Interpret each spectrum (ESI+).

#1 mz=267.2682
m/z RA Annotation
55.0546 28 C4H7+
57.0702 71 C4H9+
67.0544 38 C5H7+
69.0701 52 C5H9+
71.0491 25 C4H7O+
71.0855 66 C5H11+
73.0284 76
81.0699 74 C6H9+
83.0854 40 C6H11+
85.1011 40 C6H13+
89.0596 98
95.0855 100 C7H11+
97.1011 35 C7H13+
99.0439 34
107.0853 26 C8H11+
109.1009 59 C8H13+
123.0802 25
123.1170 25 C9H15+
133.0860 35
172.9773 26
209.1175 40
249.1482 41
-> Ion formula C18H35O+; adduct and structure open. (p = 1.00). RT = 0.1 min

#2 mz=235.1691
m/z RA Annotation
57.0702 13 C4H9+
81.0700 5 C6H9+
87.0443 2 C4H7O2+
93.0698 2 C7H9+
95.0854 7 C7H11+
101.0596 6 C5H9O2+
105.0695 2 C8H9+
107.0851 2 C8H11+
109.1012 5 C8H13+
113.9637 6
119.0853 2 C9H11+
123.1170 2 C9H15+
131.9742 4
133.1011 4 C10H13+
135.0803 2 C9H11O+
175.0750 2
179.1064 19 C11H15O2+ (loss of C4H8)
189.0907 4
189.1276 2 C13H17O+ (loss of C2H6O)
217.1220 4
217.1947 5
235.1691 100 precursor
-> Ion C15H23O2+, likely [M+H]+ of C15H22O2; structure open. (p = 0.92). RT = 0.1 min.
Candidates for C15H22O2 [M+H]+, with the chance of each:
  10% 3,5-Ditert-butyl-4-hydroxybenzaldehyde, CC(C)(C)c1cc(C=O)cc(C(C)(C)C)c1O
  10% 3,5-Di-tert-butylsalicylaldehyde, CC(C)(C)c1cc(C=O)c(O)c(C(C)(C)C)c1
  4% 3,5-Di-tert-butylbenzoic acid, CC(C)(C)c1cc(C(=O)O)cc(C(C)(C)C)c1
  76% none of these

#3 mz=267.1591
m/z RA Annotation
57.0702 81 C4H9+
67.0543 32 C5H7+
69.0699 30 C5H9+
71.0855 59 C5H11+
73.0284 81 C3H5O2+
81.0699 62 C6H9+
83.0855 40 C6H11+
85.1011 36 C6H13+
89.0596 100
93.0698 21 C7H9+
95.0491 20 C6H7O+
95.0855 90 C7H11+
97.1011 36 C7H13+
99.0440 29 C5H7O2+
109.1008 52 C8H13+
111.1166 21 C8H15+
123.0801 22 C8H11O+
133.0860 52
172.9777 21
209.1170 39 C12H17O3+ (loss of C3H6O)
231.1374 28 C15H19O2+ (loss of 2 H2O)
249.1487 37 C15H21O3+ (loss of H2O)
-> Ion formula C15H23O4+; adduct and structure open. (p = 0.99). RT = 0.1 min

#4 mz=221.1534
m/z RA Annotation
57.0701 74 C4H9+
69.0699 30 C5H9+
81.0698 42 C6H9+
87.0441 44 C4H7O2+
95.0855 63 C7H11+
107.0857 44 C8H11+
109.1012 71 C8H13+
111.0804 57 C7H11O+
119.0855 44 C9H11+
121.0648 36 C8H9O+
121.1013 29 C9H13+
133.1011 44 C10H13+ (loss of C4H8O2)
135.0802 27 C9H11O+ (loss of C5H10O)
137.0961 53 C9H13O+ (loss of C5H8O)
161.0957 53 C11H13O+ (loss of C3H8O)
165.0908 60 C10H13O2+ (loss of C4H8)
175.1471 56 C13H19+ (loss of CH2O2)
179.1075 28 C11H15O2+ (loss of C3H6)
193.1585 73 C13H21O+ (loss of CO)
203.1065 33
203.1791 27
221.1533 100 precursor
-> Ion formula C14H21O2+; adduct and structure open. (p = 1.00). RT = 0.2 min

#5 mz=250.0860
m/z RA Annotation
57.0701 14
59.0494 11
69.0700 10
71.0856 4
73.0283 5 C3H5O2+
81.0699 11
93.0697 6
95.0854 19
105.0335 24 C7H5O+
107.0855 9
109.0647 8
109.1010 14
147.1165 5
193.1221 14
204.0808 15 C15H10N+ (loss of CH2O2)
232.0757 100 C16H10NO+ (loss of H2O)
233.0791 16
233.1158 5
250.0873 31 precursor
-> Ion C16H12NO2+, likely [M+H]+ of C16H11NO2; structure open. (p = 0.96). RT = 0.2 min

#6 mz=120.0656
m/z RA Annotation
56.0498 46 C3H6N+ (loss of CH2O2 + H2O)
74.0600 100 C3H8NO+ (loss of CH2O2)
84.0443 5 C4H6NO+ (loss of 2 H2O)
102.0550 31 C4H8NO2+ (loss of H2O)
102.0913 6
120.0653 9 precursor
-> Ion C4H10NO3+, likely [M+H]+ of C4H9NO3; structure open. Class: Carboxylic acids and derivatives. (p = 1.00). RT = 0.2 min.
Candidates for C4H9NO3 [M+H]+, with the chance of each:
  16% threonine, CC(O)C(N)C(=O)O
  84% none of these

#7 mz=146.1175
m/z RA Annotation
58.0654 12 C3H8N+ (loss of C4H8O2)
60.0810 8 C3H10N+ (loss of C4H6O2)
84.0443 15 C4H6NO+ (loss of C3H10O)
84.0807 36 C5H10N+ (loss of C2H6O2)
86.0600 9 C4H8NO+ (loss of C3H8O)
86.0963 7 C5H12N+ (loss of C2H4O2)
87.0440 100 C4H7O2+ (loss of C3H9N)
100.0756 20 C5H10NO+ (loss of C2H6O)
104.0706 5 C4H10NO2+ (loss of C3H6)
130.0498 17
130.0862 22 C6H12NO2+ (loss of CH4)
146.1174 32 precursor
-> Ion formula C7H16NO2+; adduct and structure open. (p = 1.00). RT = 0.3 min

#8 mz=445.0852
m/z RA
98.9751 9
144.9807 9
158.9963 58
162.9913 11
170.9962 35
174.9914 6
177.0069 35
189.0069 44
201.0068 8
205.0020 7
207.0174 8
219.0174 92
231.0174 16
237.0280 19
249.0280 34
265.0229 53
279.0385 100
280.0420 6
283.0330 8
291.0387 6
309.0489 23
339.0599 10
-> Unknown. RT = 0.3 min

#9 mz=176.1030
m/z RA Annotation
60.0559 14
70.0652 46 C4H8N+
97.0648 6
113.0709 42 C5H9N2O+ (loss of CH5NO2)
114.0549 7 C5H8NO2+ (loss of CH6N2O)
115.0865 15 C5H11N2O+ (loss of CH3NO2)
116.0705 21 C5H10NO2+ (*CCCC(N)C(=O)O)
118.0861 4
130.0499 4
130.0974 6 C5H12N3O+ (loss of CH2O2)
141.0909 7
158.0924 4
159.0763 100 C6H11N2O3+ (loss of NH3)
160.0799 5
176.1033 5 precursor
-> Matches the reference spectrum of Citrulline. Formula C6H13N3O3, ion [M+H]+, structure C(CCC(N)C(=O)O)NC(N)=O. Belongs to Organic acids and derivatives > Carboxylic acids and derivatives. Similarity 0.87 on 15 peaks. RT = 0.3 min

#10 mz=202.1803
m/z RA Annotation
62.0603 10 C2H8NO+
85.0647 2 C5H9O+
86.0600 3
86.0964 2
87.0441 1
99.0441 4
102.0913 27 C5H12NO+
123.1168 1 C9H15+ (loss of C2H9NO2)
146.1177 1 C7H16NO2+ (loss of C4H8)
156.1384 2
167.0703 1
184.0964 2
184.1331 3
202.1801 100 precursor
-> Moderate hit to 4-Hydroxy-1-(2-hydroxyethyl)-2,2,6,6-tetramethylpiperidine, CC1(C)CC(O)CC(C)(C)N1CCO; C11H23NO2 as [M+H]+. The formula is firmer than the structure. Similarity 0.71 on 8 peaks. RT = 0.4 min

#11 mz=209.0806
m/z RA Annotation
55.0182 42 C3H3O+
59.0494 13 C3H7O+
84.9596 35
87.0440 20 C4H7O2+
89.0597 18 C4H9O2+
99.0441 15 C5H7O2+
121.0647 24 C8H9O+ (loss of C3H4O3)
125.0025 24
130.9819 15
143.9968 18
149.0597 33 C9H9O2+ (loss of C2H4O2)
149.0961 15
151.0755 14 C9H11O2+ (loss of C2H2O2)
151.1117 15
156.9976 24
177.0545 93 C10H9O3+ (loss of CH4O)
178.0617 13 C10H10O3+•
185.0288 40
187.0443 71
191.0701 28 C11H11O3+ (loss of H2O)
191.1429 13
209.0796 100 precursor
-> Ion formula C11H13O4+; adduct and structure open. (p = 1.00). RT = 0.4 min

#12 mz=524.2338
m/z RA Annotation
115.0391 9 C5H7O3+
136.0758 10
145.0494 7 C6H9O4+
153.0543 8 C8H9O3+
165.0543 10 C9H9O3+
182.0810 15 C9H12NO3+
185.0808 100 C9H13O4+
186.0831 6
197.0816 8 C10H13O4+
209.0810 19 C11H13O4+
227.0918 14 C11H15O5+
281.1029 10
-> Ion C22H38NO13+, likely [M+NH4]+ of C22H34O13; structure open. (p = 0.96). RT = 0.4 min

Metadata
Source given for the study: built environment
Instrument: Q Exactive
Run details: extract: 50% ethanol; setting: office building; method: C18 positive ESI Q Exactive Plus; surface location: garbage_can; material: metal surface swab
Study: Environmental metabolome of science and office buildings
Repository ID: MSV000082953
